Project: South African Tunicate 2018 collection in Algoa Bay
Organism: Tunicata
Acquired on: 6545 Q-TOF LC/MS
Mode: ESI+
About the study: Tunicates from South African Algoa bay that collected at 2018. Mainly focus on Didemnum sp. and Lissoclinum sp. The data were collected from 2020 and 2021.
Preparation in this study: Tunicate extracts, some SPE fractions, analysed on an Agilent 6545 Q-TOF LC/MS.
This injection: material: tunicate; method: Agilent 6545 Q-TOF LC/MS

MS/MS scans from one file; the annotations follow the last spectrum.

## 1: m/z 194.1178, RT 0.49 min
Top (>50%): 194.1176 [C11H16NO2+ (precursor)]
High (20-50%): 135.0439 [C8H7O2+ (loss of C3H9N)]
Low (<5%): 107.0490 [C7H7O+ (loss of C4H9NO)]; 130.0166
## 2: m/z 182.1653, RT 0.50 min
Top (>50%): 165.1385 [C10H17N2+ (loss of NH3)]; 182.1651 [C10H20N3+ (precursor)]
High (20-50%): 97.0760 [C5H9N2+ (loss of C5H11N)]; 111.0916 [C6H11N2+ (loss of C4H9N)]
Mid (5-20%): 125.1072 [C7H13N2+ (loss of C3H7N)]; 138.1276 [C9H16N+ (loss of CH4N2)]
Low (<5%): 109.0760; 123.0916; 124.1115; 126.1022; 141.1384 [C8H17N2+ (loss of C2H3N)]; 150.0553; 153.1384 [C9H17N2+ (loss of CH3N)]; 159.0053
## 3: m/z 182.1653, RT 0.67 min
Top (>50%): 111.0916 [C6H11N2+ (loss of C4H9N)]; 165.1386 [C10H17N2+ (loss of NH3)]; 182.1651 [C10H20N3+ (precursor)]
High (20-50%): 97.0760 [C5H9N2+ (loss of C5H11N)]
Mid (5-20%): 125.1073 [C7H13N2+ (loss of C3H7N)]; 138.1277 [C9H16N+ (loss of CH4N2)]
Low (<5%): 123.0914; 124.1120; 141.1385; 153.1386
## 4: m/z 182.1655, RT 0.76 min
Top (>50%): 111.0917 [C6H11N2+ (loss of C4H9N)]
High (20-50%): 165.1387 [C10H17N2+ (loss of NH3)]; 182.1654 [C10H20N3+ (precursor)]
Mid (5-20%): 97.0761 [C5H9N2+ (loss of C5H11N)]; 138.1277 [C9H16N+ (loss of CH4N2)]
Low (<5%): 125.1072 [C7H13N2+ (loss of C3H7N)]; 141.1387; 153.1392; 159.0071
## 5: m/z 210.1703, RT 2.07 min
Top (>50%): 117.0911 [C6H13O2+ (loss of C3H11NO2)]
High (20-50%): 193.1432 [C9H21O4+ (loss of NH3)]
Mid (5-20%): 151.0390; 175.1328 [C9H19O3+ (loss of H2O + NH3)]; 192.1020
Low (<5%): 87.0440; 99.0806; 115.0756; 191.8876
## 6: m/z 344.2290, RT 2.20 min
Top (>50%): 89.0598 [C4H9O2+ (*CCOCCO)]; 133.0859 [C6H13O3+ (*CCOCCOCCO)]
High (20-50%): 177.1121 [C8H17O4+ (*CCOCCOCCOCCO)]; 327.2012 [C14H31O8+ (loss of NH3)]
Low (<5%): 81.0963; 85.8754; 86.0962; 87.0441; 96.9110; 107.0707; 116.0713; 221.1378; 239.1484; 283.1747; 294.6971
## 7: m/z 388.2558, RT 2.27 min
Top (>50%): 89.0598 [C4H9O2+ (*CCOCCO)]; 133.0859 [C6H13O3+ (*CCOCCOCCO)]
High (20-50%): 371.2278 [C16H35O9+ (loss of NH3)]
Mid (5-20%): 87.0441 [C4H7O2+]; 177.1120 [C8H17O4+ (*CCOCCOCCOCCO)]
Low (<5%): 95.0218; 107.0708; 122.0971; 131.0704; 180.1520; 221.1386; 283.1757; 327.2019
## 8: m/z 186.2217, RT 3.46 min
Top (>50%): 85.1012 [C6H13+]
High (20-50%): 84.9597; 186.2214 [C12H28N+ (precursor)]
Mid (5-20%): 99.1166 [C7H15+ (loss of C5H13N)]; 113.1322 [C8H17+ (loss of C4H11N)]; 135.0076; 163.0021
Low (<5%): 98.9865; 102.9702; 109.0644; 116.9970; 143.9962; 144.9915; 184.1491
## 9: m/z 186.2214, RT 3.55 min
Top (>50%): 85.1012 [C6H13+]; 186.2212 [C12H28N+ (precursor)]
High (20-50%): 84.9596
Mid (5-20%): 98.9864; 99.1168 [C7H15+ (loss of C5H13N)]; 102.9703; 116.9967; 135.0076; 163.0024
Low (<5%): 85.9632; 102.1276; 113.1325 [C8H17+ (loss of C4H11N)]
## 10: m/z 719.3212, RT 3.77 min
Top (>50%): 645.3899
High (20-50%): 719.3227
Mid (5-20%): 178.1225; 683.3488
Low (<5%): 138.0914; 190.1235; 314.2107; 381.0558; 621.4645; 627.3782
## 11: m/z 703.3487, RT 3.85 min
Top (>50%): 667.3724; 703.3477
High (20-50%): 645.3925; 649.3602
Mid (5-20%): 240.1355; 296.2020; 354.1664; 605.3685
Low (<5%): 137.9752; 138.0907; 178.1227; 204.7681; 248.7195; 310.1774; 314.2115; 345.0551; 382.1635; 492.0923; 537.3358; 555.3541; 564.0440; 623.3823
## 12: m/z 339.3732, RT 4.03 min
Top (>50%): 294.3155 [C20H40N+ (loss of C2H7N)]; 322.3467 [C22H44N+ (loss of NH3)]; 339.3734 [C22H47N2+ (precursor)]
Mid (5-20%): 83.0856 [C6H11+]
Low (<5%): 95.0852; 97.1012
## 13: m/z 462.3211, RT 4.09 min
Top (>50%): 85.0285 [C4H5O2+]; 462.3214 [C27H44NO5+ (precursor)]
High (20-50%): 444.3099 [C27H42NO4+ (loss of H2O)]
Mid (5-20%): 79.0543 [C6H7+]; 81.0701 [C6H9+]; 86.0965 [C5H12N+]; 91.0542 [C7H7+]; 93.0699 [C7H9+]; 95.0854 [C7H11+]; 105.0699 [C8H9+]; 107.0853 [C8H11+]; 117.0698 [C9H9+]; 119.0854 [C9H11+]; 131.0855 [C10H11+]; 133.1010 [C10H13+]; 143.0855 [C11H11+]; 144.1015 [C7H14NO2+]; 145.1011 [C11H13+]; 161.1316 [C12H17+]
Low (<5%): 159.1171 [C12H15+]; 171.1171 [C13H15+]; 173.1326 [C13H17+]
## 14: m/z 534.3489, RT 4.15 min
Top (>50%): 463.2879 [C27H43O4S+ (loss of H9NO3)]
High (20-50%): 104.1070; 365.3198; 383.3315; 401.3406; 481.2990 [C27H45O5S+ (loss of 2 H2O + NH3)]
Mid (5-20%): 83.0854 [C6H11+]; 95.0855 [C7H11+]; 105.0699 [C8H9+]; 107.0859 [C8H11+]; 109.1016 [C8H13+]; 121.1010 [C9H13+]; 145.1011 [C11H13+]; 147.1165 [C11H15+]; 159.1172 [C12H15+]; 161.1325 [C12H17+]; 173.1326 [C13H17+]; 184.0729; 189.1638 [C14H21+]; 215.1785 [C16H23+]; 418.0161; 475.2809
## 15: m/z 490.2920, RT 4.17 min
Top (>50%): 104.1070 [C5H14NO+]; 184.0733
Mid (5-20%): 86.0966 [C5H12N+]; 124.9995 [C2H6O4P+]; 146.9818; 472.2811 [C24H43NO6P+ (loss of H2O)]; 490.2892 [C24H45NO7P+ (precursor)]
Low (<5%): 131.1289; 151.0291; 275.9865; 416.7870; 431.2715
## 16: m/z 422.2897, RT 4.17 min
Top (>50%): 85.0285 [C4H5O2+]; 422.2901 [C24H40NO5+ (precursor)]
Mid (5-20%): 79.0545 [C6H7+]; 81.0700 [C6H9+]; 91.0541 [C7H7+]; 93.0699 [C7H9+]; 105.0701 [C8H9+]; 117.0696 [C9H9+]; 119.0857 [C9H11+]; 131.0855 [C10H11+]; 144.1019 [C7H14NO2+]; 145.1013 [C11H13+]; 149.0226 [C8H5O3+]; 187.1481 [C14H19+]; 211.1482 [C16H19+]
Low (<5%): 82.0996; 121.1016; 147.1171 [C11H15+]; 161.1326; 201.0747 [C9H13O5+]; 256.1957; 392.9071
## 17: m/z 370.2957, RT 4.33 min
Top (>50%): 85.0285 [C4H5O2+]; 370.2953 [C21H40NO4+ (precursor)]
Mid (5-20%): 97.1011 [C7H13+]; 111.1168 [C8H15+]; 167.1791 [C12H23+]; 191.1795 [C14H23+]; 209.1892 [C14H25O+]; 311.2204 [C18H31O4+ (loss of C3H9N)]
Low (<5%): 83.0854 [C6H11+]; 95.0850 [C7H11+]; 144.1013 [C7H14NO2+]; 171.0654 [C8H11O4+]; 179.7822
## 18: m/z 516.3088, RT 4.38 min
Top (>50%): 104.1070 [C5H14NO+]; 184.0733
Mid (5-20%): 86.0965 [C5H12N+]; 125.0000 [C2H6O4P+]; 498.2993 [C26H45NO6P+ (loss of H2O)]; 516.3082 [C26H47NO7P+ (precursor)]
Low (<5%): 118.9580; 129.0547; 135.1163; 293.2120
## 19: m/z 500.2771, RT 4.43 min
Top (>50%): 359.2582 [C23H35O3+]
High (20-50%): 79.0544 [C6H7+]; 81.0701 [C6H9+]; 91.0543 [C7H7+]; 93.0699 [C7H9+]; 95.0856 [C7H11+]; 119.0855 [C9H11+]; 131.0855 [C10H11+]
Mid (5-20%): 97.0648 [C6H9O+]; 105.0699 [C8H9+]; 107.0855 [C8H11+]; 109.1012 [C8H13+]; 117.0699 [C9H9+]; 121.1012 [C9H13+]; 129.0547 [C6H9O3+]; 129.0695 [C10H9+]; 133.1011 [C10H13+]; 135.1168 [C10H15+]; 145.1012 [C11H13+]; 147.1169 [C11H15+]; 159.1169 [C12H15+]; 201.1636 [C15H21+]
## 20: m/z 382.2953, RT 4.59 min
Top (>50%): 382.2955 [C22H40NO4+ (precursor)]
High (20-50%): 81.0701 [C6H9+]; 85.0285 [C4H5O2+]; 95.0856 [C7H11+]
Mid (5-20%): 109.1013 [C8H13+]; 123.1168 [C9H15+]; 179.1796 [C13H23+]; 203.1790 [C15H23+]
Low (<5%): 79.0545; 83.0856 [C6H11+]; 97.1011 [C7H13+]; 111.1167; 123.0803; 137.1325 [C10H17+]; 144.1018 [C7H14NO2+]; 157.0495 [C7H9O4+]; 177.1639; 184.0725; 212.9873; 221.1899 [C15H25O+]; 225.1105; 323.2234 [C19H31O4+ (loss of C3H9N)]
## 21: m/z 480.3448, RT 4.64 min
Top (>50%): 104.1069 [C5H14NO+]
High (20-50%): 480.3447 [C24H51NO6P+ (precursor)]
Mid (5-20%): 86.0965 [C5H12N+]; 124.9998 [C2H6O4P+]; 184.0732
## 22: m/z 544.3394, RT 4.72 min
Top (>50%): 184.0732
High (20-50%): 104.1070 [C5H14NO+]
Mid (5-20%): 86.0965 [C5H12N+]; 124.9998 [C2H6O4P+]; 544.3393 [C28H51NO7P+ (precursor)]
Low (<5%): 526.3288
## 23: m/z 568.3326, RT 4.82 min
Top (>50%): 146.9816 [C2H5NaO4P+]; 184.0732; 509.2632 [C25H43NaO7P+ (loss of C3H9N)]
High (20-50%): 86.0965 [C5H12N+]; 104.1069 [C5H14NO+]; 363.2889; 568.3373 [C28H52NNaO7P+ (precursor)]
Mid (5-20%): 81.0699 [C6H9+]; 93.0697 [C7H9+]; 95.0854 [C7H11+]; 385.2705; 475.2799; 534.3521
Low (<5%): 79.0544; 91.0542; 107.0854 [C8H11+]; 109.1013; 121.1010; 124.9998; 135.1168; 164.9922; 550.3310
## 24: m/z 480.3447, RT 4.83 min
Top (>50%): 104.1069 [C5H14NO+]
High (20-50%): 480.3445 [C24H51NO6P+ (precursor)]
Mid (5-20%): 86.0964 [C5H12N+]; 124.9997 [C2H6O4P+]; 184.0732
Low (<5%): 339.2892
## 25: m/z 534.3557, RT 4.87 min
Top (>50%): 104.1069 [C5H14NO+]; 475.2794 [C22H45NaO7P+ (loss of C3H9N)]
Mid (5-20%): 86.0965 [C5H12N+]; 184.0733; 431.2533 [C20H41NaO6P+]; 475.2213; 534.3538 [C25H54NNaO7P+ (precursor)]
Low (<5%): 146.9817

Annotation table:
1 (194.1178): Composition C11H16NO2+; not identified further.
2 (182.1653): C10H20N3+; most likely C10H19N3 as [M+H]+. No structure assigned.
3 (182.1653): C10H20N3+; most likely C10H19N3 as [M+H]+. No structure assigned.
4 (182.1655): C10H20N3+; most likely C10H19N3 as [M+H]+. No structure assigned.
5 (210.1703): C9H24NO4+; most likely C9H20O4 as [M+NH4]+. No structure assigned. Class: Organooxygen compounds.
Possible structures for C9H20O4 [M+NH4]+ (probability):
  1-[2-(2-hydroxypropoxy)propoxy]propan-2-ol, CC(O)COCC(C)OCC(C)O 0.12
  3-[3-(3-hydroxypropoxy)propoxy]propan-1-ol, OCCCOCCCOCCCO 0.08
  other 0.80
6 (344.2290): heptaethylene glycol, OCCOCCOCCOCCOCCOCCOCCO; C14H30O8, [M+NH4]+. No standard was run. Class: Organooxygen compounds.
Possible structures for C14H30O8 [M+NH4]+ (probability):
  heptaethylene glycol, OCCOCCOCCOCCOCCOCCOCCO 0.96
  other 0.04
7 (388.2558): Octaethylene glycol, OCCOCCOCCOCCOCCOCCOCCOCCO; C16H34O9, [M+NH4]+. No standard was run.
Possible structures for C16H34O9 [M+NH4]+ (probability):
  Octaethylene glycol, OCCOCCOCCOCCOCCOCCOCCOCCO 0.91
  other 0.09
8 (186.2217): Composition C12H28N+; not identified further. Class: Organonitrogen compounds.
9 (186.2214): Composition C12H28N+; not identified further. Class: Organonitrogen compounds.
10 (719.3212): Unassigned.
11 (703.3487): Unknown.
12 (339.3732): C22H47N2+; most likely C22H46N2 as [M+H]+. No structure assigned. Class: Organonitrogen compounds.
Possible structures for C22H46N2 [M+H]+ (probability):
  CCCCCCCCC=CCCCCCCCCCNCCCN (in silico) 0.13
  other 0.87
13 (462.3211): Composition C27H44NO5+; not identified further.
14 (534.3489): Composition C27H52NO7S+; not identified further. Class: Steroids and steroid derivatives.
15 (490.2920): C24H45NO7P+; most likely C24H44NO7P as [M+H]+. No structure assigned. Class: Glycerophospholipids.
16 (422.2897): acylcarnitine; CAR 17:4;O; C24H39NO5; [M+H]+. The places of the oxygens and of any double bond are not determined.
17 (370.2957): CAR 14:1, C21H39NO4, [M+H]+; acylcarnitine by its class-specific fragments. Double-bond position and branching are not determined.
18 (516.3088): [M+H]+ of LPC 18:4, C26H46NO7P (rule-based lipid annotation).
19 (500.2771): Lipid: LPE 20:5 (C25H42NO7P, [M+H]+). The chain is known only by its carbons and double bonds.
20 (382.2953): Fragments are those of a acylcarnitine. Mass fits CAR 15:2, C22H39NO4, as [M+H]+. The chain is known only by its carbons and double bonds.
21 (480.3448): Composition C24H51NO6P+; not identified further. Class: Glycerophospholipids.
22 (544.3394): LPC 20:4, C28H50NO7P, [M+H]+; lysophosphatidylcholine by its class-specific fragments.
23 (568.3326): [M+Na]+ of LPC 20:3, C28H52NO7P.
24 (480.3447): Composition C24H51NO6P+; not identified further. Class: Glycerophospholipids.
25 (534.3557): C25H54NNaO7P+; most likely C25H54NO7P as [M+Na]+. No structure assigned.
Possible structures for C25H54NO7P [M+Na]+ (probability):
  1-O-(2-methoxyhexadecyl)-glycerol-3-phosphocholine, CCCCCCCCCCCCCCC(COCC(O)COP(=O)([O-])OCC[N+](C)(C)C)OC 0.30
  CCCCCCCCCCCCCCCC(C)(O)OCC(O)COP(=O)([O-])OCC[N+](C)(C)C 0.06
  CCCCCCCCCCCCCCC(O)COCC(COP(=O)([O-])OCC[N+](C)(C)C)OC 0.06
  other 0.58
